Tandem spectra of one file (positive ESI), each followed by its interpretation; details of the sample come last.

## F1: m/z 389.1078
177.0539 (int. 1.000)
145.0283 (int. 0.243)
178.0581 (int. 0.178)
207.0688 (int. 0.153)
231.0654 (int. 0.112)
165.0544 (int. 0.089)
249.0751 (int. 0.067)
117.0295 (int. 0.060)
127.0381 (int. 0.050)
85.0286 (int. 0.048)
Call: Not annotated. Retention time: 89 s.

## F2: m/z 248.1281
248.1282 (int. 1.000) C14H18NO3+ precursor
177.0547 (int. 0.775) C10H9O3+ (C4H9N lost)
145.0280 (int. 0.145) C9H5O2+
178.0564 (int. 0.043)
Call: The ion is C14H18NO3+. Another ion of the same compound would help confirm this. (p = 0.97). Retention time: 93 s.

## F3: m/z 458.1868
231.0497 (int. 1.000) C9H11O7+
163.0394 (int. 0.915) C9H7O3+
127.0382 (int. 0.868) C6H7O3+
105.0170 (int. 0.771)
145.0490 (int. 0.727) C6H9O4+
249.0604 (int. 0.685) C9H13O8+
381.1042 (int. 0.666)
291.1071 (int. 0.651) C12H19O8+
241.0702 (int. 0.640) C11H13O6+
189.0384 (int. 0.534) C7H9O6+
Call: The ion is C17H32NO13+. (p = 0.99). Retention time: 96 s.

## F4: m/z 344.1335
147.0444 (int. 1.000) C9H7O2+
165.0535 (int. 0.660) C9H9O3+
344.1324 (int. 0.246) C15H22NO8+ precursor
241.0704 (int. 0.202) C11H13O6+
127.0370 (int. 0.149)
233.0864 (int. 0.097)
217.1660 (int. 0.087)
239.0197 (int. 0.085)
213.0331 (int. 0.080)
341.6845 (int. 0.078)
Call: The ion is C15H22NO8+. (p = 0.99). Retention time: 96 s.

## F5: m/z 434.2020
255.1224 (int. 1.000) C13H19O5+
163.0749 (int. 0.302) C10H11O2+
237.1079 (int. 0.286)
256.1326 (int. 0.237) C16H18NO2+
115.0419 (int. 0.119)
181.0872 (int. 0.118)
131.0493 (int. 0.107) C9H7O+
399.1641 (int. 0.098) C19H27O9+ (H2O + NH3 lost)
167.1047 (int. 0.086)
166.0639 (int. 0.084)
Call: The ion is C19H32NO10+. (p = 0.93). Retention time: 102 s.

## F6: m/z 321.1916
321.1924 (int. 1.000) C16H25N4O3+ precursor
177.0547 (int. 0.967) C10H9O3+
145.0286 (int. 0.176) C9H5O2+
128.1175 (int. 0.096) C6H14N3+
178.0580 (int. 0.086)
248.1284 (int. 0.075) C14H18NO3+ (C2H7N3 lost)
304.1663 (int. 0.040) C16H22N3O3+ (NH3 lost)
117.0330 (int. 0.040) C8H5O+
149.0603 (int. 0.040) C9H9O2+
Call: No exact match. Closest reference: Feruloyl agmatine, COc1cc(C=CC(=O)NCCCCN=C(N)N)ccc1O ([M+H]+ 307.1765), shifted by +14.0157 (+CH2). So [M+H]+ of C16H24N4O3. Probably one more CH2 (methylated form or homolog); the site is not known. Treat the relationship as a lead only. Retention time: 117 s.

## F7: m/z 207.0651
207.0643 (int. 1.000) C11H11O4+ precursor
175.0382 (int. 0.729) C10H7O3+ (CH4O lost)
147.0443 (int. 0.423) C9H7O2+ (C2H4O2 lost)
119.0486 (int. 0.212) C8H7O+ (C3H4O3 lost)
189.0529 (int. 0.095)
91.0537 (int. 0.091) C7H7+
179.0707 (int. 0.083) C10H11O3+ (CO lost)
149.0203 (int. 0.076)
132.0222 (int. 0.072)
176.0443 (int. 0.072)
Call: The ion is C11H11O4+. Possibly formed in the source. (p = 1.00). Retention time: 119 s.

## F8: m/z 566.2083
207.0654 (int. 1.000) C11H11O4+
387.1271 (int. 0.256) C17H23O10+
175.0385 (int. 0.186) C10H7O3+
208.0694 (int. 0.112)
369.1159 (int. 0.092)
119.0491 (int. 0.063) C8H7O+
127.0388 (int. 0.051) C6H7O3+
351.1074 (int. 0.043)
Call: Ion C23H36NO15+, likely [M+NH4]+ of C23H32O15; structure open. Likely class: Cinnamic acids and derivatives. (p = 0.90). Retention time: 119 s.

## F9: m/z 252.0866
206.0807 (int. 1.000) C11H12NO3+ (CH2O2 lost)
120.0805 (int. 0.377) C8H10N+
252.0863 (int. 0.227) C12H14NO5+ precursor
188.0713 (int. 0.131) C11H10NO2+ (CH2O2 + H2O lost)
207.0851 (int. 0.127)
146.0604 (int. 0.116) C9H8NO+
234.0765 (int. 0.099) C12H12NO4+ (H2O lost)
192.0656 (int. 0.044) C10H10NO3+ (C2H4O2 lost)
Call: The ion is C12H14NO5+. (p = 1.00). Retention time: 125 s.

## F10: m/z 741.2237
271.0603 (int. 1.000) C15H11O5+
741.2258 (int. 0.322) C33H41O19+ precursor
433.1143 (int. 0.260)
272.0647 (int. 0.146)
273.0733 (int. 0.068)
434.1169 (int. 0.046)
Call: The ion is C33H41O19+. (p = 1.00). Retention time: 130 s.
Chance of each structure for C33H41O19 [M]+: 0.10 Pelargonidin 3-robinobioside-5-glucoside, CC1OC(OCC2OC(Oc3cc4c(OC5OC(CO)C(O)C(O)C5O)cc(O)cc4[o+]c3-c3ccc(O)cc3)C(O)C(O)C2O)C(O)C(O)C1O | 0.03 CC1OC(OCC2OC(Oc3cc4c(O)cc(OC5OC(CO)C(O)C(O)C5O)cc4[o+]c3-c3ccc(O)cc3)C(O)C(O)C2O)C(O)C(O)C1O | 0.87 not listed

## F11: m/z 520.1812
177.0548 (int. 1.000) C10H9O3+
373.1283 (int. 0.601) C20H21O7+
145.0275 (int. 0.297) C9H5O2+
374.1299 (int. 0.151)
355.1170 (int. 0.145) C20H19O6+
179.0689 (int. 0.132)
325.1059 (int. 0.110) C19H17O5+
520.1812 (int. 0.083) C25H30NO11+ precursor
337.1063 (int. 0.082) C20H17O5+
178.0585 (int. 0.079)
Call: The ion is C25H30NO11+. (p = 0.97). Retention time: 131 s.

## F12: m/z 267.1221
249.1116 (int. 1.000) C14H17O4+ (H2O lost)
250.1163 (int. 0.237)
189.0909 (int. 0.175) C12H13O2+ (C2H6O3 lost)
187.0746 (int. 0.161) C12H11O2+ (C2H8O3 lost)
267.1255 (int. 0.113) C14H19O5+ precursor
207.0995 (int. 0.084)
159.0803 (int. 0.081) C11H11O+
189.0539 (int. 0.081) C11H9O3+ (C3H10O2 lost)
203.0687 (int. 0.060)
177.0574 (int. 0.058)
Call: Ion C14H19O5+, likely [M+H]+ of C14H18O5; structure open. (p = 0.92). Retention time: 135 s.

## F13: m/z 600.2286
207.0649 (int. 1.000) C11H11O4+
369.1194 (int. 0.195)
175.0376 (int. 0.191)
208.0691 (int. 0.169)
147.0442 (int. 0.109) C9H7O2+
137.0611 (int. 0.057)
370.1164 (int. 0.046)
351.1073 (int. 0.044) C17H19O8+
119.0509 (int. 0.043)
179.0723 (int. 0.041)
Call: Ion C27H38NO14+, likely [M+NH4]+ of C27H34O14; structure open. (p = 0.96). Retention time: 142 s.

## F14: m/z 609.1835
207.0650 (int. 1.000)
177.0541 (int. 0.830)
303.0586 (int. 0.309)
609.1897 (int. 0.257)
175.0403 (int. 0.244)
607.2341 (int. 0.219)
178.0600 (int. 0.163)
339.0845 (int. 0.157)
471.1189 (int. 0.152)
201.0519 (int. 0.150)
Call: Best formula C25H27F3N8O5S as [M+H]+; not identified further. Retention time: 146 s.

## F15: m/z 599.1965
207.0644 (int. 1.000)
175.0387 (int. 0.295) C10H7O3+
273.0765 (int. 0.242) C16H9N4O+
461.1391 (int. 0.231)
395.1129 (int. 0.215) C23H15N4O3+
599.2026 (int. 0.209) C27H26F3N8O5+ precursor
581.1848 (int. 0.183) C27H24F3N8O4+ (H2O lost)
563.1663 (int. 0.181)
223.0577 (int. 0.176)
527.1536 (int. 0.158)
Call: Formula only (level 4): C27H25F3N8O5, [M+H]+. Retention time: 148 s.

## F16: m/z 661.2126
177.0543 (int. 1.000) C10H9O3+
373.1286 (int. 0.499) C20H21O7+
355.1194 (int. 0.279)
145.0281 (int. 0.185) C9H5O2+
374.1291 (int. 0.127)
179.0704 (int. 0.118) C10H11O3+
178.0575 (int. 0.095)
535.1781 (int. 0.083)
337.1042 (int. 0.079)
325.1098 (int. 0.072)
Call: The ion is C32H37O15+. (p = 0.98). Retention time: 157 s.

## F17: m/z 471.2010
471.2012 (int. 1.000) C26H31O8+ precursor
425.1966 (int. 0.534) C25H29O6+ (CH2O2 lost)
161.0598 (int. 0.272) C10H9O2+
426.2005 (int. 0.144)
427.2094 (int. 0.130)
409.1987 (int. 0.049)
407.1877 (int. 0.044)
95.0479 (int. 0.043)
213.0898 (int. 0.043)
187.0759 (int. 0.041) C12H11O2+
Call: The ion is C26H31O8+. (p = 1.00). Retention time: 158 s.

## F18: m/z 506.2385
471.2007 (int. 1.000) C26H31O8+ (H2O + NH3 lost)
425.1961 (int. 0.883) C25H29O6+ (CH7NO3 lost)
375.1803 (int. 0.676) C21H27O6+
161.0595 (int. 0.599) C10H9O2+
472.2020 (int. 0.323)
427.2103 (int. 0.236) C25H31O6+ (CH5NO3 lost)
426.1988 (int. 0.197)
213.0931 (int. 0.196)
191.0709 (int. 0.160) C11H11O3+
376.1828 (int. 0.160)
Call: Ion C26H36NO9+, likely [M+NH4]+ of C26H32O9; structure open. (p = 0.96). Retention time: 158 s.
Chance of each structure for C26H32O9 [M+NH4]+: 0.07 Limonoate A-ring-lactone, CC1(C)OC2CC(=O)OCC23C1CC(=O)C1(C)C3CCC(C)(C(O)c2ccoc2)C12OC2C(=O)O | 0.04 CC1(C)OC(=O)CC(O)C2(C)C1CC(=O)C1(C)C2C(O)CC2(C)C(c3ccoc3)OC(=O)C3OC321 | 0.89 not listed

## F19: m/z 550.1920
207.0656 (int. 1.000) C11H11O4+
205.0511 (int. 0.569)
175.0410 (int. 0.276)
177.0562 (int. 0.138) C13H7N+•
352.1040 (int. 0.121)
208.0682 (int. 0.114)
179.0683 (int. 0.091)
147.0450 (int. 0.090)
355.1157 (int. 0.090)
371.1124 (int. 0.082) C20H19O7+
Call: Ion C26H32NO12+, likely [M+H]+ of C26H31NO12; structure open. (p = 0.91). Retention time: 162 s.
Chance of each structure for C26H31NO12 [M+H]+: 0.15 COc1cc(C(O)C(CO)Oc2c(OC)cc(C=CC(=O)NC(CCC(=O)O)C(=O)O)cc2OC)ccc1O (in silico) | 0.85 not listed

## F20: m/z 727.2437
273.0764 (int. 1.000) C15H13O5+
153.0197 (int. 0.232)
129.0547 (int. 0.188) C6H9O3+
419.1348 (int. 0.187)
85.0288 (int. 0.160) C4H5O2+
147.0647 (int. 0.147) C6H11O4+
435.1298 (int. 0.139)
315.0847 (int. 0.120)
274.0808 (int. 0.116)
383.1164 (int. 0.114)
Call: Ion C33H43O18+, likely [M+H]+ of C33H42O18; structure open. (p = 0.98). Retention time: 164 s.
Chance of each structure for C33H42O18 [M+H]+: 0.16 Naringin 6''-rhamnoside, CC1OC(OCC2OC(Oc3cc(O)c4c(c3)OC(c3ccc(O)cc3)CC4=O)C(OC3OC(C)C(O)C(O)C3O)C(O)C2O)C(O)C(O)C1O | 0.04 CC1OC(OC2C(OC3C(Oc4cc(O)c5c(c4)OC(c4ccc(O)cc4)CC5=O)OC(CO)C(O)C3O)OC(C)C(O)C2O)C(O)C(O)C1O (in silico) | 0.80 not listed

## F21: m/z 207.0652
207.0654 (int. 1.000) C11H11O4+ precursor
175.0391 (int. 0.401) C10H7O3+ (CH4O lost)
147.0432 (int. 0.194) C9H7O2+ (C2H4O2 lost)
119.0491 (int. 0.120) C8H7O+ (C3H4O3 lost)
91.0559 (int. 0.051)
179.0728 (int. 0.047)
176.0435 (int. 0.028)
157.0413 (int. 0.026)
135.0446 (int. 0.022) C8H7O2+ (C3H4O2 lost)
163.0385 (int. 0.020) C9H7O3+ (C2H4O lost)
Call: The ion is C11H11O4+. Possibly formed in the source. (p = 1.00). Retention time: 170 s.

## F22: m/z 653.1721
347.0758 (int. 1.000) C17H15O8+
348.0818 (int. 0.135)
337.1025 (int. 0.102)
332.0535 (int. 0.095)
355.1173 (int. 0.084) C20H19O6+
127.0385 (int. 0.081) C6H7O3+
653.1696 (int. 0.074) C29H33O17+ precursor
145.0489 (int. 0.058) C6H9O4+
650.2471 (int. 0.042)
Call: Ion C29H33O17+, likely [M+H]+ of C29H32O17; structure open. (p = 0.95). Retention time: 180 s.
Chance of each structure for C29H32O17 [M+H]+: 0.29 COc1cc(-c2oc3c(OC)c(O)cc(O)c3c(=O)c2OC2OC(COC(=O)CC(C)(O)CC(=O)O)C(O)C(O)C2O)ccc1O | 0.07 COc1cc(-c2oc3cc(O)c(OC)c(O)c3c(=O)c2OC2OC(COC(=O)CC(C)(O)CC(=O)O)C(O)C(O)C2O)ccc1O (in silico) | 0.64 not listed

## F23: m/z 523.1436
207.0640 (int. 1.000) C11H11O4+
175.0395 (int. 0.228) C10H7O3+
208.0668 (int. 0.148)
369.1195 (int. 0.130)
147.0430 (int. 0.097) C9H7O2+
119.0484 (int. 0.078) C8H7O+
351.1083 (int. 0.040)
Call: Ion C24H27O13+, likely [M+H]+ of C24H26O13; structure open. (p = 0.95). Retention time: 184 s.

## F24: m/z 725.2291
273.0760 (int. 1.000) C15H13O5+
153.0182 (int. 0.380) C7H5O4+
127.0398 (int. 0.238) C6H7O3+
145.0482 (int. 0.209)
579.1711 (int. 0.192) C27H31O14+
274.0802 (int. 0.167)
315.0859 (int. 0.157) C17H15O6+
307.1026 (int. 0.132) C12H19O9+
255.0887 (int. 0.119)
417.1359 (int. 0.113)
Call: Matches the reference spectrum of Melitidin. Formula C33H40O18, ion [M+H]+, structure C(C)(O)(CC(=O)O)CC(=O)OCC1OC(Oc2cc(O)c3c(c2)OC(c2ccc(O)cc2)CC3=O)C(OC2OC(C)C(O)C(O)C2O)C(O)C1O. No standard was run, so an isomer is possible. Retention time: 189 s.

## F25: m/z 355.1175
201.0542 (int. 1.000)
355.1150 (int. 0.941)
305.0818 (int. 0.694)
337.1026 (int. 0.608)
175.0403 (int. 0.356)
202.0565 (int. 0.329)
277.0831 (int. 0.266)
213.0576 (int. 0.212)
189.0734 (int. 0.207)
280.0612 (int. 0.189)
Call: No annotation. Retention time: 191 s.

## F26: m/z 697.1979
301.0699 (int. 1.000) C16H13O6+
303.0855 (int. 0.782) C16H15O6+
695.1838 (int. 0.350)
153.0182 (int. 0.258) C7H5O4+
302.0740 (int. 0.233)
304.0844 (int. 0.148)
177.0527 (int. 0.139)
286.0446 (int. 0.122)
551.1367 (int. 0.121)
697.1920 (int. 0.086) C31H37O18+ precursor
Call: Ion C31H37O18+, likely [M+H]+ of C31H36O18; structure open. Likely class: Flavonoids. (p = 0.96). Retention time: 195 s.
Chance of each structure for C31H36O18 [M+H]+: 0.15 COc1ccc(C2CC(=O)c3c(O)cc(OC4OC(COC(=O)CC(=O)O)C(O)C(O)C4OC4OC(C)C(O)C(O)C4O)cc3O2)cc1O (in silico) | 0.04 COc1cc(C2CC(=O)c3c(O)cc(OC4OC(COC(=O)CC(=O)O)C(O)C(O)C4OC4OC(C)C(O)C(O)C4O)cc3O2)ccc1O (in silico) | 0.81 not listed

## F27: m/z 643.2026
355.1175 (int. 1.000) C20H19O6+
337.1068 (int. 0.604) C20H17O5+
517.1700 (int. 0.249) C26H29O11+
325.1069 (int. 0.223) C19H17O5+
305.0807 (int. 0.221) C19H13O4+
356.1204 (int. 0.209)
201.0544 (int. 0.153) C12H9O3+
137.0592 (int. 0.130) C8H9O2+
338.1109 (int. 0.122)
518.1740 (int. 0.077)
Call: The ion is C32H35O14+. Likely class: 2-arylbenzofuran flavonoids. (p = 0.98). Retention time: 202 s.

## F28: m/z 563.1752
207.0651 (int. 1.000) C11H11O4+
175.0395 (int. 0.210) C10H7O3+
208.0690 (int. 0.137)
369.1150 (int. 0.130)
147.0446 (int. 0.083) C9H7O2+
351.1079 (int. 0.054) C17H19O8+
Call: Ion C27H31O13+, likely [M+H]+ of C27H30O13; structure open. (p = 0.99). Retention time: 203 s.

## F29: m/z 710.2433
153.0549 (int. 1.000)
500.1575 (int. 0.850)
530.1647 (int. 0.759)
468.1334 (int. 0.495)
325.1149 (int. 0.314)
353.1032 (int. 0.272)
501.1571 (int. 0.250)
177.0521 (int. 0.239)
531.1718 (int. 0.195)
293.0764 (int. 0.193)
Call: Unknown. Retention time: 203 s.

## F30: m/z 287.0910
287.0916 (int. 1.000) C16H15O5+ precursor
153.0182 (int. 0.732) C7H5O4+
161.0594 (int. 0.261) C10H9O2+
171.0285 (int. 0.066) C7H7O5+
162.0627 (int. 0.042)
154.0213 (int. 0.036)
133.0613 (int. 0.031)
Call: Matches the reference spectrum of isosakuranetin. Formula C16H14O5, ion [M+H]+, structure COc1ccc(C2CC(=O)c3c(O)cc(O)cc3O2)cc1. Retention time: 216 s.

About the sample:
Source: Citrus sinensis
Mass spectrometer: maXis 4G
Preparation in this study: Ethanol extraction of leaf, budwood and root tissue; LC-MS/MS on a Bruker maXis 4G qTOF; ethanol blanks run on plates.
Strain: Ruby Red scion
Disease rating: 1
Genotype: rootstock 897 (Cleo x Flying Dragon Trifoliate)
Health: Non-Survivor
Material: Budwood
Extract: ethanol
Setting: orchard grove
Dataset: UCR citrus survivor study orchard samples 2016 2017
